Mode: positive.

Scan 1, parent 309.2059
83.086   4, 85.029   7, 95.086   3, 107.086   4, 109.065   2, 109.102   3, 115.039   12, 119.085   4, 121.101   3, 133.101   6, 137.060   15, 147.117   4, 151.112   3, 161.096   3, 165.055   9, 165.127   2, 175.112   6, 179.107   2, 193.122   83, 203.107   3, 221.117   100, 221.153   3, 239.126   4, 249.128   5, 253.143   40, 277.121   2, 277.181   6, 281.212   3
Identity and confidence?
Likely formula C18H28O4 ([M+H]+, ion C18H29O4+). Confidence 0.95. Retention 633 s.
Peaks: 277.181: C17H25O3+ (CH4O lost); 253.143: C14H21O4+ (C4H8 lost); 221.117: C13H17O3+ (C5H12O lost); 193.122: C12H17O2+ (C6H12O2 lost); 175.112: C12H15O+ (C6H14O3 lost); 165.055: C9H9O3+ (C9H20O lost); 137.060: C8H9O2+ (C10H20O2 lost); 133.101: C10H13+ (C8H16O4 lost); 119.085: C9H11+ (C9H18O4 lost); 115.039: C5H7O3+ (C13H22O lost); 85.029: C4H5O2+; 83.086: C6H11+

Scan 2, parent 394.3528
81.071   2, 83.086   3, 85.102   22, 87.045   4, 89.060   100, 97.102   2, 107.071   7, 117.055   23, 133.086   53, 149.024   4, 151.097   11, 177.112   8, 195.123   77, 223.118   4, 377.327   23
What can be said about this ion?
Likely formula C21H44O5 ([M+NH4]+, ion C21H48NO5+). Class: Organooxygen compounds. Confidence 0.95. Retention 658 s.
Peaks: 377.327: C21H45O5+ (NH3 lost); 195.123: C8H19O5+ (C13H29N lost); 151.097: C6H15O4+; 117.055: C5H9O3+; 107.071: C4H11O3+; 85.102: C6H13+
Chance of each structure for C21H44O5 [M+NH4]+: 2-[2-[2-(2-tridecoxyethoxy)ethoxy]ethoxy]ethanol, CCCCCCCCCCCCCOCCOCCOCCOCCO (0.13); 2-[2-[2-(2-tridecan-7-yloxyethoxy)ethoxy]ethoxy]ethanol, CCCCCCC(CCCCCC)OCCOCCOCCOCCO (0.06); CCCCCCCCCCCC(C)OCCOCCOCCOCCO (in silico) (0.04); something else (0.77)

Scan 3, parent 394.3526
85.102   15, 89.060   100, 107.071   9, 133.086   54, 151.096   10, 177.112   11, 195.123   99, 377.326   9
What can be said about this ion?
Likely formula C21H44O5 ([M+NH4]+, ion C21H48NO5+). Class: Organooxygen compounds. Confidence 0.98. Retention 664 s.
Peaks: 377.326: C21H45O5+ (NH3 lost); 195.123: C8H19O5+ (C13H29N lost); 151.096: C6H15O4+; 107.071: C4H11O3+; 85.102: C6H13+
Chance of each structure for C21H44O5 [M+NH4]+: 2-[2-[2-(2-tridecoxyethoxy)ethoxy]ethoxy]ethanol, CCCCCCCCCCCCCOCCOCCOCCOCCO (0.13); 2-[2-[2-(2-tridecan-7-yloxyethoxy)ethoxy]ethoxy]ethanol, CCCCCCC(CCCCCC)OCCOCCOCCOCCO (0.06); CCCCCCCCCCCC(C)OCCOCCOCCOCCO (in silico) (0.04); something else (0.77)

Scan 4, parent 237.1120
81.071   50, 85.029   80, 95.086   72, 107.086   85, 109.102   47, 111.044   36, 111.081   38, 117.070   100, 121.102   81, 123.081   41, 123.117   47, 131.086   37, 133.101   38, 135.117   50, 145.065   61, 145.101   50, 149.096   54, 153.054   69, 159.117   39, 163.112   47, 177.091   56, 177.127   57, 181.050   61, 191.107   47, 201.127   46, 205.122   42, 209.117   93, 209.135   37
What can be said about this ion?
The ion is C13H17O4+. Confidence 0.99. Retention 627 s.
Peaks: 209.117: C12H17O3+ (CO lost); 191.107: C12H15O2+ (CH2O2 lost); 181.050: C9H9O4+ (C4H8 lost); 177.091: C11H13O2+ (C2H4O2 lost); 163.112: C11H15O+ (C2H2O3 lost); 159.117: C12H15+ (CH2O4 lost); 153.054: C8H9O3+ (C5H8O lost); 149.096: C10H13O+ (C3H4O3 lost); 145.101: C11H13+ (C2H4O4 lost); 145.065: C10H9O+ (C3H8O3 lost); 135.117: C10H15+ (C3H2O4 lost); 133.101: C10H13+ (C3H4O4 lost); 131.086: C10H11+ (C3H6O4 lost); 123.117: C9H15+ (C4H2O4 lost); 123.081: C8H11O+ (C5H6O3 lost); 121.102: C9H13+ (C4H4O4 lost); 117.070: C9H9+ (C4H8O4 lost); 111.081: C7H11O+ (C6H6O3 lost); 111.044: C6H7O2+ (C7H10O2 lost); 109.102: C8H13+ (C5H4O4 lost); 107.086: C8H11+ (C5H6O4 lost); 95.086: C7H11+ (C6H6O4 lost); 85.029: C4H5O2+ (C9H12O2 lost); 81.071: C6H9+ (C7H8O4 lost)

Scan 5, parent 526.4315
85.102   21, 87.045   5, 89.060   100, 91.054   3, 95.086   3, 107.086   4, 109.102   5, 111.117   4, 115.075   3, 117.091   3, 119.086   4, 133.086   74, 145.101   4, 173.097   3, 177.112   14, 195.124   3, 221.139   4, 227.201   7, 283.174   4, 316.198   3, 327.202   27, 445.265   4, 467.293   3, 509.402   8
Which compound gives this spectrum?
Likely formula C27H56O8 ([M+NH4]+, ion C27H60NO8+). Class: Organooxygen compounds. Confidence 0.96. Retention 656 s.
Peaks: 327.202: C14H31O8+ (C13H29N lost); 227.201: C14H27O2+; 119.086: C9H11+; 109.102: C8H13+; 87.045: C4H7O2+; 85.102: C6H13+
Chance of each structure for C27H56O8 [M+NH4]+: CCCCCCCCCCCCCOCCOCCOCCOCCOCCOCCOCCO (0.19); CCCCCCCCCCCC(C)OCCOCCOCCOCCOCCOCCOCCO (in silico) (0.10); something else (0.71)

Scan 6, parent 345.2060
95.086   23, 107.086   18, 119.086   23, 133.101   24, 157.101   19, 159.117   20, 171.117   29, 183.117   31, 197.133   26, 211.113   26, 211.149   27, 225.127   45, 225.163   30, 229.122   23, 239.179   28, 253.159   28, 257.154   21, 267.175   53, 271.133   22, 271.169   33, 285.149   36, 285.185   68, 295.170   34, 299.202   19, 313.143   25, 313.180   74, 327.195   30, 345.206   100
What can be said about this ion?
The ion is C21H29O4+. Confidence 1.00. Retention 627 s.
Peaks: 345.206: precursor; 313.180: C20H25O3+ (CH4O lost); 299.202: C20H27O2+ (CH2O2 lost); 295.170: C20H23O2+ (CH6O2 lost); 285.149: C18H21O3+ (C3H8O lost); 271.133: C17H19O3+ (C4H10O lost); 267.175: C19H23O+ (C2H6O3 lost); 257.154: C17H21O2+ (C4H8O2 lost); 253.159: C18H21O+ (C3H8O3 lost); 239.179: C18H23+ (C3H6O4 lost); 229.122: C15H17O2+ (C6H12O2 lost); 225.127: C16H17O+ (C5H12O3 lost); 211.149: C16H19+ (C5H10O4 lost); 211.113: C15H15O+ (C6H14O3 lost); 197.133: C15H17+ (C6H12O4 lost); 183.117: C14H15+ (C7H14O4 lost); 171.117: C13H15+ (C8H14O4 lost); 159.117: C12H15+ (C9H14O4 lost); 157.101: C12H13+ (C9H16O4 lost); 133.101: C10H13+; 119.086: C9H11+; 107.086: C8H11+; 95.086: C7H11+

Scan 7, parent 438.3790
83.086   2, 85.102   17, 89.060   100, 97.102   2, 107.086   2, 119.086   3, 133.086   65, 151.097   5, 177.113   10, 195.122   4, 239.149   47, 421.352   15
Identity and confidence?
Likely formula C23H48O6 ([M+NH4]+, ion C23H52NO6+). Class: Organooxygen compounds. Confidence 0.98. Retention 658 s.
Peaks: 421.352: C23H49O6+ (NH3 lost); 239.149: C10H23O6+ (C13H29N lost); 195.122: C8H19O5+; 151.097: C6H15O4+; 85.102: C6H13+
Chance of each structure for C23H48O6 [M+NH4]+: 2-[2-[2-[2-(2-tridecoxyethoxy)ethoxy]ethoxy]ethoxy]ethanol, CCCCCCCCCCCCCOCCOCCOCCOCCOCCO (0.30); something else (0.70)

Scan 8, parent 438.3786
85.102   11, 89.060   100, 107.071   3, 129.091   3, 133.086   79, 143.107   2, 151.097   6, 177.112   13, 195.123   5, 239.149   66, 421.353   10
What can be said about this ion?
Likely formula C23H48O6 ([M+NH4]+, ion C23H52NO6+). Class: Organooxygen compounds. Confidence 0.97. Retention 664 s.
Peaks: 421.353: C23H49O6+ (NH3 lost); 239.149: C10H23O6+ (C13H29N lost); 195.123: C8H19O5+; 151.097: C6H15O4+; 85.102: C6H13+
Chance of each structure for C23H48O6 [M+NH4]+: 2-[2-[2-[2-(2-tridecoxyethoxy)ethoxy]ethoxy]ethoxy]ethanol, CCCCCCCCCCCCCOCCOCCOCCOCCOCCO (0.30); something else (0.70)

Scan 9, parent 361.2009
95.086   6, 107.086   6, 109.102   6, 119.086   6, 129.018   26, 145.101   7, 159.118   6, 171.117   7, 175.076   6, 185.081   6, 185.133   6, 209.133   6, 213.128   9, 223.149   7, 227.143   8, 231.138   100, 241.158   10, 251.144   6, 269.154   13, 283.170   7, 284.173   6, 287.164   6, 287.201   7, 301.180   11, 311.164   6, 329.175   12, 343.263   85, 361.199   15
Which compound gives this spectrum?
The ion is C21H29O5+. Confidence 0.97. Retention 629 s.
Peaks: 361.199: precursor; 329.175: C20H25O4+ (CH4O lost); 311.164: C20H23O3+ (CH6O2 lost); 301.180: C19H25O3+ (C2H4O2 lost); 287.201: C19H27O2+ (C2H2O3 lost); 287.164: C18H23O3+ (C3H6O2 lost); 283.170: C19H23O2+ (C2H6O3 lost); 269.154: C18H21O2+ (C3H8O3 lost); 251.144: C18H19O+ (C3H10O4 lost); 231.138: C15H19O2+ (C6H10O3 lost); 223.149: C17H19+ (C4H10O5 lost); 213.128: C15H17O+ (C6H12O4 lost); 209.133: C16H17+ (C5H12O5 lost); 185.133: C14H17+ (C7H12O5 lost); 185.081: C9H13O4+ (C12H16O lost); 175.076: C11H11O2+ (C10H18O3 lost); 171.117: C13H15+ (C8H14O5 lost); 159.118: C12H15+; 145.101: C11H13+; 129.018: C5H5O4+; 119.086: C9H11+; 109.102: C8H13+; 107.086: C8H11+; 95.086: C7H11+

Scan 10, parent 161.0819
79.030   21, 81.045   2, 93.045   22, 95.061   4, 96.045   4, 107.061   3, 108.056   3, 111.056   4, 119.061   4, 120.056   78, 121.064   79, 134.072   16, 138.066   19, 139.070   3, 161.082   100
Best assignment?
The ion is C8H9N4+. Confidence 1.00. Retention 672 s.
Peaks: 161.082: precursor; 134.072: C7H8N3+ (HCN lost); 121.064: C6H7N3+•; 120.056: C6H6N3+ (C2H3N lost); 119.061: C7H7N2+ (CH2N2 lost); 95.061: C5H7N2+ (C3H2N2 lost); 93.045: C5H5N2+ (C3H4N2 lost); 79.030: C4H3N2+ (C4H6N2 lost)

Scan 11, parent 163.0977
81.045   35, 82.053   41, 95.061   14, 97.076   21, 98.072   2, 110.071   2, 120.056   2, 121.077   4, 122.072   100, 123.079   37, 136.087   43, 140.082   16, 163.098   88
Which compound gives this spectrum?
The ion is C8H11N4+. Confidence 1.00. Retention 667 s.
Peaks: 163.098: precursor; 136.087: C7H10N3+ (HCN lost); 123.079: C6H9N3+•; 122.072: C6H8N3+ (C2H3N lost); 121.077: C7H9N2+ (CH2N2 lost); 97.076: C5H9N2+ (C3H2N2 lost); 95.061: C5H7N2+ (C3H4N2 lost); 81.045: C4H5N2+ (C4H6N2 lost)

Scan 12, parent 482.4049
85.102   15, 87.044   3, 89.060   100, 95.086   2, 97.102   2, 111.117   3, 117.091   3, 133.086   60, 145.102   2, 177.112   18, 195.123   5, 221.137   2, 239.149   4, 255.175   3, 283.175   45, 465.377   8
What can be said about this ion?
Likely formula C25H52O7 ([M+NH4]+, ion C25H56NO7+). Class: Organooxygen compounds. Confidence 0.91. Retention 660 s.
Peaks: 283.175: C12H27O7+ (C13H29N lost); 195.123: C8H19O5+; 85.102: C6H13+
Chance of each structure for C25H52O7 [M+NH4]+: CCCCCCCCCCCCCOCCOCCOCCOCCOCCOCCO (0.28); CCCCCCCCCCCC(C)OCCOCCOCCOCCOCCOCCO (in silico) (0.06); something else (0.66)

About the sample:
Source given for the study: environmental samples
Acquired on: Q Exactive
Preparation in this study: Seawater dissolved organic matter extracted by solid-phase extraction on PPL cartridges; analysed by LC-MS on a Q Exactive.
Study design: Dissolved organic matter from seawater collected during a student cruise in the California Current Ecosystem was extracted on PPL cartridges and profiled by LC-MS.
This injection: setting: California Current Ecosystem, open ocean; material: seawater dissolved organic matter; extract: solid-phase extraction, PPL cartridge
Project: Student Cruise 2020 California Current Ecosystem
